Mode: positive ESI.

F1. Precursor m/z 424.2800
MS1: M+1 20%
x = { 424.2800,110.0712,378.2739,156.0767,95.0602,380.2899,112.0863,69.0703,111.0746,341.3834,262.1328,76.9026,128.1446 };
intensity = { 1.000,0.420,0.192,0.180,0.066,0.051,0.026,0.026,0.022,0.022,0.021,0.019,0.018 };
Ion C22H38N3O5+, likely [M+H]+ of C22H37N3O5; structure open. Likely class: Carboxylic acids and derivatives. Eluted at 527 s. CE 30.
Candidates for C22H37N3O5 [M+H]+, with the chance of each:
0.20 O=C(O)CCCCCCCCCCCCCCC(=O)NC(Cc1cnc[nH]1)C(=O)O (in silico)
0.80 something else
Fragment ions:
69.0703: C5H9+
95.0602: C5H7N2+
110.0712: C5H8N3+
112.0863: C5H10N3+
156.0767: C6H10N3O2+
378.2739: C21H36N3O3+
380.2899: C21H38N3O3+
424.2800: C22H38N3O5+ precursor

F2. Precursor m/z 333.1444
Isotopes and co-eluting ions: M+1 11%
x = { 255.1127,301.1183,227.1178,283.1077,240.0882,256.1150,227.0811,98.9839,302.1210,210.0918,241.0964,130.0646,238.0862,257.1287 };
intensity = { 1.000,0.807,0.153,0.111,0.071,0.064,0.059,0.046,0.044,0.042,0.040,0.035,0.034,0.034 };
Ion C17H21N2O5+, likely [M+H]+ of C17H20N2O5; structure open. Eluted at 519 s. CE 30.
Fragment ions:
210.0918: C14H12NO+
227.0811: C13H11N2O2+
227.1178: C14H15N2O+
241.0964: C14H13N2O2+
255.1127: C15H15N2O2+
283.1077: C16H15N2O3+
301.1183: C16H17N2O4+

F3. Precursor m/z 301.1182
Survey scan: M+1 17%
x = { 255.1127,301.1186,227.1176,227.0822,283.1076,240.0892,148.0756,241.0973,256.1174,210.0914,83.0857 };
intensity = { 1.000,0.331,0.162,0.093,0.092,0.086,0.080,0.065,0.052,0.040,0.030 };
Ion formula C16H17N2O4+; adduct and structure open. Eluted at 520 s. CE 30.
Fragment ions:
148.0756: C9H10NO+
227.0822: C13H11N2O2+
227.1176: C14H15N2O+
241.0973: C14H13N2O2+
255.1127: C15H15N2O2+
283.1076: C16H15N2O3+
301.1186: C16H17N2O4+ precursor

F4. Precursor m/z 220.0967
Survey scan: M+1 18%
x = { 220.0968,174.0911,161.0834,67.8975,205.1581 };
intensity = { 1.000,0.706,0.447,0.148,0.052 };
Ion formula C12H14NO3+; adduct and structure open. Eluted at 527 s. CE 30.
Fragment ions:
161.0834: C10H11NO+•
174.0911: C11H12NO+
220.0968: C12H14NO3+ precursor

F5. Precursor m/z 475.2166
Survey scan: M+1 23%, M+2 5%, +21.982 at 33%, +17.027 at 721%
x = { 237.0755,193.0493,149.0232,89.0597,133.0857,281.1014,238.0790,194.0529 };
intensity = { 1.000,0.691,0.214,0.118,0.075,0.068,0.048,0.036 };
Ion formula probably C22H35O11+. Likely class: Benzene and substituted derivatives. Eluted at 530 s. CE 30.
Fragment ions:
89.0597: C4H9O2+
133.0857: C6H13O3+
149.0232: C8H5O3+
193.0493: C10H9O4+
237.0755: C12H13O5+
281.1014: C14H17O6+

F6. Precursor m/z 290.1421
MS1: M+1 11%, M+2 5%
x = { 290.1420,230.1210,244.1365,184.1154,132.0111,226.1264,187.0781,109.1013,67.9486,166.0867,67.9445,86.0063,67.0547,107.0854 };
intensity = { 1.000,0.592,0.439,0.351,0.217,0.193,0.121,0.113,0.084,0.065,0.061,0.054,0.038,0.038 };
Ion formula probably C13H24NO4S+. Likely class: Carboxylic acids and derivatives. Eluted at 522 s. CE 30.
Fragment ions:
67.0547: C5H7+
86.0063: C3H4NS+
107.0854: C8H11+
109.1013: C8H13+
132.0111: C4H6NO2S+
166.0867: C9H12NO2+
184.1154: C10H18NS+
187.0781: C9H15O2S+
226.1264: C12H20NOS+
230.1210: C11H20NO2S+
244.1365: C12H22NO2S+
290.1420: C13H24NO4S+ precursor

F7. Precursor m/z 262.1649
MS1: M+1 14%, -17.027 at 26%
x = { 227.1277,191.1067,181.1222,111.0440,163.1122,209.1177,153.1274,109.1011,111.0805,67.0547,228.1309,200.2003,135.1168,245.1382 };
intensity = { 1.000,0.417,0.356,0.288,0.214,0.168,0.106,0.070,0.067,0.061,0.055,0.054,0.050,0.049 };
Ion C12H24NO5+, likely [M+NH4]+ of C12H20O5; structure open. Eluted at 535 s. CE 30.
Candidates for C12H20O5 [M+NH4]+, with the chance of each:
0.30 4-Oxododecanedioic acid, O=C(O)CCCCCCCC(=O)CCC(=O)O
0.04 6-Oxododecanedioic acid, O=C(O)CCCCCC(=O)CCCCC(=O)O
0.66 something else
Fragment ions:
67.0547: C5H7+
109.1011: C8H13+
111.0440: C6H7O2+
111.0805: C7H11O+
135.1168: C10H15+
153.1274: C10H17O+
163.1122: C11H15O+
181.1222: C11H17O2+
191.1067: C12H15O2+
209.1177: C12H17O3+
227.1277: C12H19O4+
245.1382: C12H21O5+

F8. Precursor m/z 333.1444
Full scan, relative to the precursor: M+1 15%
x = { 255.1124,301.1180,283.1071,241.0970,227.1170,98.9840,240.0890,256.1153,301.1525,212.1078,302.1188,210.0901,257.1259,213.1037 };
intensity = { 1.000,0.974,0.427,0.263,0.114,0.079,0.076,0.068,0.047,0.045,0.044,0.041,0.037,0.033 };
Ion C17H21N2O5+, likely [M+H]+ of C17H20N2O5; structure open. Eluted at 545 s. CE 30.
Fragment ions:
227.1170: C14H15N2O+
241.0970: C14H13N2O2+
255.1124: C15H15N2O2+
283.1071: C16H15N2O3+
301.1180: C16H17N2O4+

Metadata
Mass spectrometer: Thermo Scientific Q Exactive Plus
MassIVE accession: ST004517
